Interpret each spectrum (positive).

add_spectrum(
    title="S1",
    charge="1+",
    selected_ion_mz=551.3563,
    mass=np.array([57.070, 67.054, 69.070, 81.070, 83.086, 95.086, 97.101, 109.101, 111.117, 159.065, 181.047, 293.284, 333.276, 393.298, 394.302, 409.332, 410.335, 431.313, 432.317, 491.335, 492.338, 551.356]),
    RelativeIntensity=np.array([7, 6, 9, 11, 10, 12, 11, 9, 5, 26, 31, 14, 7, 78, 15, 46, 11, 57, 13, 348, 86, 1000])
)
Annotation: Likely formula C29H52O8 ([M+Na]+, ion C29H52NaO8+). (p = 1.00). tR 9.3 min.
Peak assignments: 551.356: precursor; 491.335: C27H48NaO6+ (C2H4O2 lost); 431.313: C25H44NaO4+ (C4H8O4 lost); 409.332: C25H45O4+ (C4H7NaO4 lost); 393.298: C22H42NaO4+ (C7H10O4 lost); 181.047: C7H10NaO4+; 159.065: C7H11O4+

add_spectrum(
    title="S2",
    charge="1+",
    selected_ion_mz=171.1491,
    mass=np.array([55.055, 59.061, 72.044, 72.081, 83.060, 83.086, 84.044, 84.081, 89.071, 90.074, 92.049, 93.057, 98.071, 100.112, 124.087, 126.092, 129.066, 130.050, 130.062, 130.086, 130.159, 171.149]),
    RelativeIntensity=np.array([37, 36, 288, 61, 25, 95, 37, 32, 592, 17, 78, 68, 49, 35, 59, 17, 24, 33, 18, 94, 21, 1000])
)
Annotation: Likely formula C9H18N2O ([M+H]+, ion C9H19N2O+). (p = 0.98). tR 10.1 min.
Peak assignments: 171.149: precursor; 100.112: C6H14N+ (C3H5NO lost); 93.057: C6H7N+•; 92.049: C6H6N+ (C3H13NO lost); 89.071: C3H9N2O+ (C6H10 lost); 84.081: C5H10N+ (C4H9NO lost); 84.044: C4H6NO+ (C5H13N lost); 83.086: C6H11+ (C3H8N2O lost); 83.060: C4H7N2+ (C5H12O lost); 72.081: C4H10N+ (C5H9NO lost); 72.044: C3H6NO+ (C6H13N lost); 59.061: C2H7N2+ (C7H12O lost); 55.055: C4H7+ (C5H12N2O lost)

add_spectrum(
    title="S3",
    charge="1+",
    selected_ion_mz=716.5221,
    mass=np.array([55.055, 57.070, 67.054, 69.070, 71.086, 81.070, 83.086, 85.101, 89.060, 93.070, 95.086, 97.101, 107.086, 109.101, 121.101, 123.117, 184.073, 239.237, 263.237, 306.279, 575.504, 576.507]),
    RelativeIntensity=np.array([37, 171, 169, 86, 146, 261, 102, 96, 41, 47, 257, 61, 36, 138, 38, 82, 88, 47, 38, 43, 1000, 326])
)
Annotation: The ion is C39H75NO8P+. Likely class: Glycerophospholipids. (p = 1.00). tR 9.0 min.
Peak assignments: 575.504: C37H67O4+ (C2H8NO4P lost); 306.279: C20H36NO+; 239.237: C16H31O+; 184.073: C5H15NO4P+; 123.117: C9H15+; 109.101: C8H13+; 97.101: C7H13+; 95.086: C7H11+; 93.070: C7H9+; 85.101: C6H13+; 83.086: C6H11+; 81.070: C6H9+; 71.086: C5H11+; 69.070: C5H9+; 67.054: C5H7+; 57.070: C4H9+

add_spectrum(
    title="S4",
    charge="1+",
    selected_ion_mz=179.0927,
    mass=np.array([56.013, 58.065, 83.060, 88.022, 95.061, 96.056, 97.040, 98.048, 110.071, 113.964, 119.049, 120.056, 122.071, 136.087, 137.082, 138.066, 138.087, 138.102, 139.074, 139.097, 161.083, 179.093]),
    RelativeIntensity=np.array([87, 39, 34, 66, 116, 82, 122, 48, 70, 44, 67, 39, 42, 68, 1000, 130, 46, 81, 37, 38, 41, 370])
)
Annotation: The ion is C8H11N4O+. (p = 0.97). tR 9.8 min.
Peak assignments: 179.093: precursor; 161.083: C8H9N4+ (H2O lost); 138.066: C6H8N3O+ (C2H3N lost); 137.082: C6H9N4+ (C2H2O lost); 136.087: C7H10N3+ (HNCO lost); 122.071: C6H8N3+ (C2H3NO lost); 110.071: C5H8N3+ (C3H3NO lost); 97.040: C4H5N2O+ (C4H6N2 lost); 96.056: C4H6N3+ (C4H5NO lost); 95.061: C5H7N2+ (C3H4N2O lost); 56.013: C2H2NO+ (C6H9N3 lost)

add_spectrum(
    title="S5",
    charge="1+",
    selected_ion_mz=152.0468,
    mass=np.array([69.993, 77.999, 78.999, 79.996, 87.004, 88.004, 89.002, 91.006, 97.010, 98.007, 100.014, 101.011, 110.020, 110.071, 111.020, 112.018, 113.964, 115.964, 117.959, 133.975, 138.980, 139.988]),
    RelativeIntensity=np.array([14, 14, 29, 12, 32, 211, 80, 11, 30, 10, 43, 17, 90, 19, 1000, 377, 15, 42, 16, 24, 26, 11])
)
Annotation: Not annotated. tR 9.9 min.

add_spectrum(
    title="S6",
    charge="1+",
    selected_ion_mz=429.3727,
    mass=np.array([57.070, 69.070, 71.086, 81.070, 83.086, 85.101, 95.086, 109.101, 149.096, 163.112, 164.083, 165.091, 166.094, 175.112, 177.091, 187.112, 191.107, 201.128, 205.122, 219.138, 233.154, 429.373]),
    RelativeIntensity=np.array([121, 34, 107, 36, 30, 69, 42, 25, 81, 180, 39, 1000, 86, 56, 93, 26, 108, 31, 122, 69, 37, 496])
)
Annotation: The ion is C29H49O2+. (p = 0.99). tR 10.1 min.
Peak assignments: 429.373: precursor; 219.138: C14H19O2+; 205.122: C13H17O2+; 191.107: C12H15O2+; 177.091: C11H13O2+; 175.112: C12H15O+; 165.091: C10H13O2+; 163.112: C11H15O+; 149.096: C10H13O+; 95.086: C7H11+; 85.101: C6H13+; 71.086: C5H11+; 57.070: C4H9+

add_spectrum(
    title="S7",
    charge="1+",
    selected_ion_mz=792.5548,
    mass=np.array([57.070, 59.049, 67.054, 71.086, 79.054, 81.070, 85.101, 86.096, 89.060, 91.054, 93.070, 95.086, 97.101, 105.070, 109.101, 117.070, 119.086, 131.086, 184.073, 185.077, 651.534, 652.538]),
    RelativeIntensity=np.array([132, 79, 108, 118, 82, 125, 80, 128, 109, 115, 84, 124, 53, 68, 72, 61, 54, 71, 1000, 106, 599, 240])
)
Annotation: The ion is C45H79NO8P+. Likely class: Glycerophospholipids. (p = 0.99). tR 9.8 min.
Peak assignments: 651.534: C43H71O4+ (C2H8NO4P lost); 184.073: C5H15NO4P+; 131.086: C10H11+; 119.086: C9H11+; 117.070: C9H9+; 109.101: C8H13+; 105.070: C8H9+; 97.101: C7H13+; 95.086: C7H11+; 93.070: C7H9+; 91.054: C7H7+; 86.096: C5H12N+; 85.101: C6H13+; 81.070: C6H9+; 79.054: C6H7+; 71.086: C5H11+; 67.054: C5H7+; 59.049: C3H7O+; 57.070: C4H9+

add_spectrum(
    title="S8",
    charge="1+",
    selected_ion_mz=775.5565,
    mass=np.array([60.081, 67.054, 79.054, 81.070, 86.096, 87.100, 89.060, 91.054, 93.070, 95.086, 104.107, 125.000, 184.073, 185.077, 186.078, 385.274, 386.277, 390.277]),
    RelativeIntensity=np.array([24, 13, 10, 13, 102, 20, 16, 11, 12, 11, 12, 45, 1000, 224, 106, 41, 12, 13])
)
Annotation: Unassigned. tR 9.1 min.

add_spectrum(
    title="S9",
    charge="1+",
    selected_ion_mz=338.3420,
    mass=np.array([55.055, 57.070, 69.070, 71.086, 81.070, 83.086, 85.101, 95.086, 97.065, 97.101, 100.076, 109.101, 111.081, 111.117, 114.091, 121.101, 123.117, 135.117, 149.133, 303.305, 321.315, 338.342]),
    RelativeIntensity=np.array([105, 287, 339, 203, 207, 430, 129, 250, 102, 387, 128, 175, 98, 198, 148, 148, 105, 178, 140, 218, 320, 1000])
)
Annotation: C22H43NO, seen as [M+H]+: FA 22:1 amide. The chain is known only by its carbons and double bonds. Class: fatty acid amide. tR 9.4 min.
Peak assignments: 338.342: precursor; 321.315: C22H41O+ (NH3 lost); 303.305: C22H39+ (H2O + NH3 lost); 149.133: C11H17+ (C11H27NO lost); 135.117: C10H15+; 123.117: C9H15+; 121.101: C9H13+; 114.091: C6H12NO+; 111.117: C8H15+; 111.081: C7H11O+; 109.101: C8H13+; 100.076: C5H10NO+; 97.101: C7H13+; 97.065: C6H9O+; 95.086: C7H11+; 85.101: C6H13+; 83.086: C6H11+; 81.070: C6H9+; 71.086: C5H11+; 69.070: C5H9+; 57.070: C4H9+; 55.055: C4H7+

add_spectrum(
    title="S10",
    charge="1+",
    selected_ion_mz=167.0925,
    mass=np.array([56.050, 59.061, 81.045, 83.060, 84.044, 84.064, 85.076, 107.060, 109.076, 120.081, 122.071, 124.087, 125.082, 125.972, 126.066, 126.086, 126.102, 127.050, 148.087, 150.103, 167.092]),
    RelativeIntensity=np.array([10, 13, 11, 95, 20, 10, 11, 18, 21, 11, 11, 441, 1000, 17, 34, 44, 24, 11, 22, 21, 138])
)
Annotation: Likely formula C7H10N4O ([M+H]+, ion C7H11N4O+). Likely class: Organonitrogen compounds. (p = 0.95). tR 10.0 min.
Ranked candidates for C7H10N4O [M+H]+: 0.06 CC(=O)Nc1nc(C)nc(C)n1 (in silico); 0.05 CC(=O)Nc1nnc(C)c(C)n1 (in silico); 0.04 N-[6-(methylamino)pyrimidin-4-yl]acetamide, CNc1cc(NC(C)=O)ncn1; 0.85 other
Peak assignments: 167.092: precursor; 125.082: C5H9N4+ (C2H2O lost); 124.087: C6H10N3+ (HNCO lost); 83.060: C4H7N2+ (C3H4N2O lost)

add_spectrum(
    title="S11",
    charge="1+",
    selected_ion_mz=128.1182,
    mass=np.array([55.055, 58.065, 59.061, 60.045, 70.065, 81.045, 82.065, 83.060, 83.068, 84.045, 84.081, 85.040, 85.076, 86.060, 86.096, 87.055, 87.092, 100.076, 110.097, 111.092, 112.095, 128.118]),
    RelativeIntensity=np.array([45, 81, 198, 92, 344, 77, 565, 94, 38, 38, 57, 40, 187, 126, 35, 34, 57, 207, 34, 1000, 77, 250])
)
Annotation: The ion is C6H14N3+. (p = 1.00). tR 10.1 min.
Peak assignments: 128.118: precursor; 111.092: C6H11N2+ (NH3 lost); 87.092: C4H11N2+ (C2H3N lost); 85.076: C4H9N2+ (C2H5N lost); 84.081: C5H10N+ (CH4N2 lost); 83.060: C4H7N2+ (C2H7N lost); 82.065: C5H8N+ (CH6N2 lost); 70.065: C4H8N+ (C2H6N2 lost); 59.061: C2H7N2+ (C4H7N lost); 58.065: C3H8N+ (C3H6N2 lost); 55.055: C4H7+ (C2H7N3 lost)

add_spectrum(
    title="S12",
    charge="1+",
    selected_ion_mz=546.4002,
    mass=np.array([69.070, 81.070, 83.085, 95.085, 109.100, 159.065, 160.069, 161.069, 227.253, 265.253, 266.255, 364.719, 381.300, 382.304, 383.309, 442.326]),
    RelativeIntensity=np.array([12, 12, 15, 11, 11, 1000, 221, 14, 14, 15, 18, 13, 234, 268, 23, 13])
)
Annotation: No annotation. tR 8.9 min.

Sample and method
Instrument: Q Exactive
Study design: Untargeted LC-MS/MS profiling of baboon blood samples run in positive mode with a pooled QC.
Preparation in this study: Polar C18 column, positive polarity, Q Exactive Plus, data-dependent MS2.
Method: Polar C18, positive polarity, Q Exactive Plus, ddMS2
Run type: pooled QC
Project: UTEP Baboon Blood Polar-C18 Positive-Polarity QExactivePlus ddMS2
